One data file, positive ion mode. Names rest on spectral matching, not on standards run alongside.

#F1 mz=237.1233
- 84.0809 : 2.4
- 85.0285 : 2.1
- 86.0966 : 2.3
- 97.0285 : 2.3
- 120.0810 : 92.0 [C8H10N+]
- 121.0843 : 8.3
- 131.0495 : 2.6
- 132.0811 : 7.9 [C9H10N+]
- 134.0967 : 3.0
- 149.0597 : 2.8
- 166.0865 : 100.0 [C9H12NO2+ loss of C3H5NO]
- 167.0898 : 10.2
- 191.1183 : 5.4 [C11H15N2O+ loss of CH2O2]
- 192.1023 : 19.4 [C11H14NO2+ loss of CH3NO]
- 193.1340 : 4.6 [C11H17N2O+ loss of CO2]
- 237.1231 : 6.7 [C12H17N2O3+ precursor]
Call: Likely formula C12H16N2O3 ([M+H]+, ion C12H17N2O3+). Class: Carboxylic acids and derivatives. (p = 0.97). Eluted at 0.9 min.
Ranked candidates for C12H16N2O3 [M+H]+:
- Ala-phe, CC(N)C(=O)NC(Cc1ccccc1)C(=O)O, p=0.30
- something else, p=0.70

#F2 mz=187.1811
- 55.9349 : 3.2
- 57.0704 : 5.6 [C4H9+]
- 69.0702 : 2.4
- 70.0655 : 4.4 [C4H8N+]
- 72.0811 : 9.3 [C4H10N+]
- 75.0557 : 2.0
- 84.0809 : 4.0
- 85.0650 : 5.9 [C5H9O+]
- 86.0966 : 100.0 [C5H12N+]
- 87.0999 : 5.2
- 97.0649 : 2.4
- 103.1231 : 4.9 [C5H15N2+ loss of C5H8O]
- 111.0442 : 2.5
- 114.0916 : 6.8 [C6H12NO+ loss of C4H11N]
- 116.0709 : 2.1
- 125.0600 : 4.5
- 128.1073 : 9.6 [C7H14NO+ loss of C3H9N]
- 130.0867 : 4.4
- 131.1182 : 2.1
- 132.1023 : 16.3
- 142.0866 : 3.9
- 143.1183 : 13.5 [C7H15N2O+ loss of C3H8]
- 145.1339 : 11.0 [C7H17N2O+ loss of C3H6]
- 146.0604 : 7.7
- 153.0548 : 2.4
- 163.9404 : 3.0
- 169.0498 : 2.9
- 170.1542 : 28.7 [C10H20NO+ loss of NH3]
- 171.1577 : 3.0
- 187.1810 : 45.7 [C10H23N2O+ precursor]
Call: Likely formula C10H22N2O ([M+H]+, ion C10H23N2O+). Class: Carboximidic acids and derivatives. (p = 0.94). Eluted at 0.9 min.

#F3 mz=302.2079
- 56.0500 : 2.9
- 70.0655 : 9.7 [C4H8N+]
- 72.0811 : 29.0 [C4H10N+]
- 74.0603 : 3.3
- 84.0447 : 2.9
- 84.0810 : 9.1 [C5H10N+]
- 85.0285 : 2.8
- 86.0966 : 100.0 [C5H12N+]
- 87.0999 : 4.9
- 88.0395 : 3.2
- 100.0758 : 2.8
- 110.0715 : 11.6 [C5H8N3+]
- 116.0709 : 8.3 [C5H10NO2+]
- 126.0917 : 4.5 [C7H12NO+]
- 127.0507 : 2.7
- 129.1026 : 5.4 [C6H13N2O+]
- 132.1023 : 9.0 [C6H14NO2+]
- 143.1183 : 5.3 [C7H15N2O+]
- 145.0612 : 3.7
- 145.0974 : 7.2 [C6H13N2O2+]
- 155.0426 : 4.4
- 157.1339 : 3.0
- 159.1130 : 11.0 [C7H15N2O2+]
- 173.0924 : 4.9 [C7H13N2O3+]
- 185.1653 : 32.2 [C10H21N2O+]
- 186.1689 : 3.1
- 187.1081 : 3.8
- 189.1239 : 9.4 [C8H17N2O3+]
- 199.1811 : 15.9 [C11H23N2O+]
- 213.1602 : 10.4 [C11H21N2O2+ loss of C3H7NO2]
- 225.0757 : 4.2
- 227.1756 : 3.7
- 240.1343 : 3.4
- 261.0763 : 3.6
- 273.1140 : 3.3
- 285.1805 : 2.8
Call: Likely formula C14H27N3O4 ([M+H]+, ion C14H28N3O4+). Class: Polypeptides. (p = 0.95). Eluted at 0.9 min.
Ranked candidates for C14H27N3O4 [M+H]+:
- Ile-Val-Ala, CCC(C)C(N)C(=O)NC(C(=O)NC(C)C(=O)O)C(C)C, p=0.06
- Val-Ile-Ala, CCC(C)C(NC(=O)C(N)C(C)C)C(=O)NC(C)C(=O)O, p=0.04
- something else, p=0.90

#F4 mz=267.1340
- 56.0500 : 10.1 [C3H6N+]
- 58.0656 : 3.5 [C3H8N+]
- 70.0655 : 2.4 [C4H8N+]
- 72.0811 : 18.5 [C4H10N+]
- 74.0603 : 100.0 [C3H8NO+]
- 75.0637 : 3.4
- 84.0445 : 2.7 [C4H6NO+]
- 101.0711 : 2.3 [C4H9N2O+]
- 110.0715 : 2.9
- 120.0811 : 36.8 [C8H10N+ phenylalanine immonium]
- 121.0844 : 3.3
- 136.0761 : 2.1 [C8H10NO+]
- 137.0601 : 14.4 [C8H9O2+]
- 166.0865 : 53.9 [C9H12NO2+ (piece *NC(Cc1ccccc1)C(=O)O)]
- 167.0898 : 6.4
- 167.1156 : 3.3
- 179.0706 : 5.2
- 203.1184 : 2.3 [C12H15N2O+ loss of CH2O2 + H2O]
- 221.1286 : 8.0 [C12H17N2O2+ loss of CH2O2]
- 249.1235 : 5.0 [C13H17N2O3+ loss of H2O]
- 250.1439 : 26.1
- 251.1477 : 4.2
- 267.1337 : 15.2 [C13H19N2O4+ precursor]
Call: Putatively H-Thr-Phe-OH (C13H18N2O4, [M+H]+): CC(O)C(N)C(=O)NC(Cc1ccccc1)C(=O)O Stereochemistry is not determined. Belongs to Organic acids and derivatives / Carboxylic acids and derivatives. Eluted at 1.0 min.

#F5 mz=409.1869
- 86.0966 : 2.7
- 120.0810 : 6.2 [C8H10N+]
- 136.0762 : 3.5
- 144.0811 : 2.2
- 146.0604 : 19.0 [C9H8NO+]
- 148.0608 : 2.4
- 159.0918 : 2.2
- 188.0711 : 100.0 [C11H10NO2+]
- 189.0744 : 11.2
- 205.0976 : 33.7 [C11H13N2O2+]
- 206.1011 : 3.6
- 229.1186 : 2.2
- 235.1079 : 9.0 [C12H15N2O3+]
Call: The ion is C22H25N4O4+. Class: Indoles and derivatives. (p = 0.99). Eluted at 1.0 min.
Ranked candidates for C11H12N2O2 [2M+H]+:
- Tryptophan, NC(Cc1c[nH]c2ccccc12)C(=O)O, p=0.30
- something else, p=0.70

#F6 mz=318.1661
- 70.0655 : 21.5 [C4H8N+]
- 72.0811 : 13.5 [C4H10N+]
- 84.0446 : 14.9 [C4H6NO+]
- 84.0810 : 10.9 [C5H10N+]
- 86.0966 : 100.0 [C5H12N+]
- 87.0999 : 8.2
- 88.0395 : 6.9 [C3H6NO2+]
- 96.0446 : 4.3 [C5H6NO+]
- 102.0550 : 6.6 [C4H8NO2+]
- 110.0716 : 10.1 [C5H8N3+]
- 113.0712 : 3.3
- 114.0555 : 5.4 [C5H8NO2+]
- 116.0708 : 7.9 [C5H10NO2+]
- 120.0810 : 10.5 [C8H10N+]
- 129.1026 : 5.9 [C6H13N2O+]
- 130.0657 : 4.8 [C9H8N+]
- 132.1023 : 50.7 [C6H14NO2+]
- 141.0663 : 25.9 [C6H9N2O2+]
- 143.1183 : 19.5 [C7H15N2O+]
- 157.0972 : 5.5 [C7H13N2O2+]
- 159.0766 : 60.8 [C6H11N2O3+]
- 160.0802 : 4.9
- 169.0611 : 8.2 [C7H9N2O3+]
- 170.0606 : 4.5 [C11H8NO+]
- 171.1132 : 4.8 [C8H15N2O2+]
- 173.1288 : 8.6 [C8H17N2O2+]
- 187.0718 : 28.4 [C7H11N2O4+]
- 188.0712 : 5.0 [C11H10NO2+]
- 189.1238 : 8.6 [C8H17N2O3+]
- 201.1235 : 6.3 [C9H17N2O3+]
- 203.1396 : 4.7 [C9H19N2O3+]
- 213.1238 : 4.7 [C10H17N2O3+]
- 230.1581 : 5.2
- 254.1504 : 7.1 [C12H20N3O3+ loss of CH2O2 + H2O]
- 259.1293 : 4.7 [C11H19N2O5+ loss of C2H5NO]
- 301.1192 : 3.4
Call: Likely formula C13H23N3O6 ([M+H]+, ion C13H24N3O6+). Class: Carboxylic acids and derivatives. (p = 0.95). Eluted at 1.0 min.
Ranked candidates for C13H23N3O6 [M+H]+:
- Glu-Gly-Leu, CC(C)CC(NC(=O)CNC(=O)C(N)CCC(=O)O)C(=O)O, p=0.16
- Glu-Gly-Ile, CCC(C)C(NC(=O)CNC(=O)C(N)CCC(=O)O)C(=O)O, p=0.08
- something else, p=0.76

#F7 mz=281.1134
- 70.0291 : 3.7 [C3H4NO+]
- 72.0811 : 2.8
- 84.0809 : 4.0
- 86.0965 : 2.7
- 88.0394 : 37.3 [C3H6NO2+]
- 91.0542 : 7.0 [C7H7+ benzyl/tropylium]
- 120.0810 : 100.0 [C8H10N+ phenylalanine immonium]
- 121.0844 : 10.4
- 130.0656 : 4.2 [C9H8N+]
- 131.0495 : 5.1 [C9H7O+]
- 133.0764 : 4.2
- 136.0622 : 2.8
- 136.0761 : 4.9
- 142.0501 : 2.8
- 149.0599 : 3.8 [C9H9O2+ (piece *C(Cc1ccccc1)C(=O)O)]
- 166.0865 : 86.3 [C9H12NO2+]
- 167.0898 : 9.0
- 172.0758 : 5.6 [C11H10NO+]
- 175.0869 : 28.8 [C10H11N2O+]
- 176.0902 : 3.0
- 189.1028 : 2.5 [C11H13N2O+ loss of C2H4O4]
- 190.0867 : 3.1 [C11H12NO2+ loss of C2H5NO3]
- 200.0712 : 33.9 [C12H10NO2+ loss of CH7NO3]
- 201.0747 : 4.3
- 217.0973 : 6.8 [C12H13N2O2+ loss of CH2O2 + H2O]
- 218.0816 : 3.6 [C12H12NO3+ loss of CH5NO2]
- 221.0922 : 15.2 [C11H13N2O3+ (piece *C(N)C(O)=NC(Cc1ccccc1)C(=O)O)]
- 222.0953 : 2.3
- 228.0657 : 2.4 [C13H10NO3+ loss of 2 H2O + NH3]
- 235.1078 : 29.4 [C12H15N2O3+ loss of CH2O2]
- 236.1114 : 4.0
- 245.0921 : 3.9 [C13H13N2O3+ loss of 2 H2O]
- 246.0763 : 18.7 [C13H12NO4+ loss of H2O + NH3]
- 247.0796 : 2.7
- 263.1029 : 6.6 [C13H15N2O4+ loss of H2O]
- 281.1132 : 9.8 [C13H17N2O5+ precursor]
Call: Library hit: Asp-Phe; C13H16N2O5; [M+H]+; NC(CC(=O)O)C(O)=NC(Cc1ccccc1)C(=O)O. Eluted at 1.0 min.

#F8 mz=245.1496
- 69.0702 : 14.1 [C5H9+]
- 70.0655 : 43.3 [C4H8N+]
- 72.0447 : 12.0 [C3H6NO+]
- 72.0811 : 34.8 [C4H10N+]
- 84.0446 : 15.9 [C4H6NO+]
- 84.0810 : 32.0 [C5H10N+]
- 86.0601 : 17.0 [C4H8NO+]
- 86.0966 : 100.0 [C5H12N+]
- 112.0759 : 11.8 [C6H10NO+]
- 114.0665 : 68.0
- 114.0917 : 16.4 [C6H12NO+]
- 116.0708 : 20.1
- 120.0811 : 19.2 [C8H10N+]
- 128.1074 : 87.5 [C7H14NO+]
- 129.1027 : 15.1 [C6H13N2O+]
- 132.1023 : 17.5 [C6H14NO2+]
- 145.1341 : 15.1 [C7H17N2O+]
- 146.0605 : 13.7 [C9H8NO+ loss of C2H13NO3]
- 158.0601 : 13.8
- 158.1175 : 14.2 [C8H16NO2+ loss of C3H5NO2]
- 166.0868 : 15.6 [C9H12NO2+ loss of C2H9NO2]
- 168.1022 : 14.5 [C9H14NO2+ loss of C2H7NO2]
- 172.0607 : 18.9 [C7H10NO4+ loss of C4H11N]
- 182.0639 : 23.9
- 183.1133 : 13.3 [C9H15N2O2+ loss of C2H6O2]
- 185.1289 : 48.5 [C9H17N2O2+ loss of C2H4O2]
- 187.1081 : 13.3 [C8H15N2O3+ loss of C3H6O]
- 188.0710 : 31.6
- 201.1029 : 48.4
- 210.0591 : 14.0
- 212.0919 : 20.8
- 227.1392 : 70.9 [C11H19N2O3+ loss of H2O]
- 228.0692 : 61.3
- 228.1594 : 13.5
- 229.1185 : 14.1 [C10H17N2O4+ loss of CH4]
- 245.1500 : 96.2 [C11H21N2O4+ precursor]
Call: The ion is C11H21N2O4+. (p = 1.00). Eluted at 1.1 min.

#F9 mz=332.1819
- 70.0655 : 16.8 [C4H8N+]
- 72.0811 : 50.6 [C4H10N+]
- 74.0603 : 4.8 [C3H8NO+]
- 84.0445 : 16.9 [C4H6NO+]
- 84.0809 : 11.5 [C5H10N+]
- 86.0966 : 72.2 [C5H12N+]
- 102.0551 : 56.2 [C4H8NO2+]
- 110.0603 : 6.0 [C6H8NO+]
- 118.0863 : 7.8 [C5H12NO2+]
- 127.0869 : 6.4 [C6H11N2O+]
- 128.0710 : 9.7 [C6H10NO2+]
- 129.1024 : 5.5 [C6H13N2O+]
- 130.0656 : 8.5 [C9H8N+]
- 130.0867 : 7.6 [C6H12NO2+]
- 132.0812 : 5.5 [C9H10N+]
- 132.1023 : 37.4 [C6H14NO2+]
- 144.0811 : 7.0 [C10H10N+]
- 155.0817 : 44.2 [C7H11N2O2+]
- 159.0918 : 21.6 [C10H11N2+]
- 169.0975 : 6.6 [C8H13N2O2+]
- 170.0602 : 7.9 [C11H8NO+]
- 173.0924 : 100.0 [C7H13N2O3+]
- 174.0958 : 9.1
- 175.0870 : 9.0 [C10H11N2O+]
- 175.1080 : 4.9 [C7H15N2O3+]
- 187.1082 : 35.5 [C8H15N2O3+]
- 187.1448 : 5.1 [C9H19N2O2+]
- 197.1289 : 10.9 [C10H17N2O2+]
- 201.0876 : 61.0 [C8H13N2O4+]
- 202.0916 : 6.9
- 215.1027 : 9.4 [C9H15N2O4+]
- 221.0922 : 13.0 [C11H13N2O3+]
- 230.1581 : 6.1
- 233.1133 : 6.2 [C9H17N2O5+ loss of C5H9NO]
- 243.1344 : 13.4 [C11H19N2O4+ loss of C3H7NO2]
- 317.1135 : 15.1
Call: Likely formula C14H25N3O6 ([M+H]+, ion C14H26N3O6+). (p = 0.97). Eluted at 1.1 min.

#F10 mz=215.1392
- 67.0547 : 2.1
- 69.0703 : 3.5
- 70.0655 : 100.0 [C4H8N+]
- 71.0688 : 4.7
- 72.0811 : 35.3 [C4H10N+]
- 84.0809 : 4.8 [C5H10N+]
- 86.0966 : 51.5 [C5H12N+]
- 88.0395 : 2.5
- 93.0699 : 2.1
- 99.0442 : 3.3
- 100.0760 : 2.8
- 113.0598 : 2.5
- 113.9640 : 4.0
- 114.0553 : 2.0
- 116.0709 : 15.4 [C5H10NO2+ loss of C5H9NO]
- 120.9408 : 7.9
- 121.0651 : 2.1
- 128.0709 : 2.4
- 138.0553 : 2.1
- 138.9515 : 4.0
- 142.0504 : 2.3
- 143.9569 : 10.4
- 151.0757 : 4.2 [C9H11O2+ loss of CH8N2O]
- 155.0706 : 2.4
- 161.9673 : 5.4
- 169.1333 : 2.1
- 170.0813 : 2.6
- 170.1542 : 19.3
- 179.0706 : 2.0
- 180.0659 : 2.5
- 197.0819 : 2.0
- 198.0767 : 3.8
- 198.1131 : 3.6
- 215.1392 : 27.0 [C10H19N2O3+ precursor]
Call: The ion is C10H19N2O3+. Class: Carboxylic acids and derivatives. (p = 1.00). Eluted at 1.1 min.

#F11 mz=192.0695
- 56.0500 : 33.7 [C3H6N+]
- 61.0111 : 17.7 [C2H5S+]
- 74.0604 : 2.5
- 75.0266 : 9.8
- 87.0443 : 2.5
- 90.0551 : 6.2
- 98.0602 : 64.0 [C5H8NO+ loss of C2H6O2S]
- 99.0635 : 3.6
- 102.0551 : 6.9 [C4H8NO2+ loss of C3H6OS]
- 104.0530 : 100.0 [C4H10NS+ loss of C3H4O3]
- 105.0563 : 3.4
- 107.9600 : 3.8
- 109.0651 : 2.0
- 119.0494 : 7.6
- 133.0321 : 35.7 [C5H9O2S+ loss of C2H5NO]
- 137.0603 : 4.0
- 144.0659 : 97.8 [C6H10NO3+ loss of CH4S]
- 145.0692 : 6.4
- 146.0640 : 17.7 [C6H12NOS+ loss of CH2O2]
- 147.0676 : 2.1
- 148.0760 : 2.9
- 150.0586 : 51.7 [C5H12NO2S+ loss of C2H2O]
- 176.1074 : 4.0
- 188.9250 : 3.1
- 192.0659 : 8.8
Call: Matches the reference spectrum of N-acetyl-dl-methionine. Formula C7H13NO3S, ion [M+H]+, structure C(CSC)C(NC(C)=O)C(=O)O. Could also be CCCC(=O)NC(CS)C(=O)O. Eluted at 1.1 min.

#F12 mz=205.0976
- 118.0653 : 7.0 [C8H8N+ loss of C3H5NO2]
- 129.0549 : 4.8
- 132.0811 : 4.6 [C9H10N+ loss of C2H3NO2]
- 144.0811 : 12.7 [C10H10N+ loss of CH3NO2]
- 146.0604 : 78.8 [C9H8NO+ loss of C2H5NO]
- 147.0636 : 8.0
- 159.0918 : 8.1 [C10H11N2+ loss of CH2O2]
- 170.0603 : 4.1 [C11H8NO+ loss of H2O + NH3]
- 188.0710 : 100.0 [C11H10NO2+ loss of NH3]
- 189.0744 : 13.3
Call: Level 2: Tryptophan | C11H12N2O2 | [M+H]+ | O=C(O)C(N)Cc1c[nH]c2ccccc12 The spectrum does not separate it from O=C(O)CNCc1c[nH]c2ccccc12. Compound class: Organoheterocyclic compounds > Indoles and derivatives. Eluted at 1.1 min.

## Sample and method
Organism: Homo sapiens
Instrument: Q Exactive
Preparation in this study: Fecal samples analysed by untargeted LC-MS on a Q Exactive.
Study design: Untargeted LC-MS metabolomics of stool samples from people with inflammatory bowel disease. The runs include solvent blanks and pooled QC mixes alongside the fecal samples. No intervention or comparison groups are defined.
Clinical group: inflammatory bowel disease
Material: feces
Study: IBD Stool Samples Metabolomics
Keywords: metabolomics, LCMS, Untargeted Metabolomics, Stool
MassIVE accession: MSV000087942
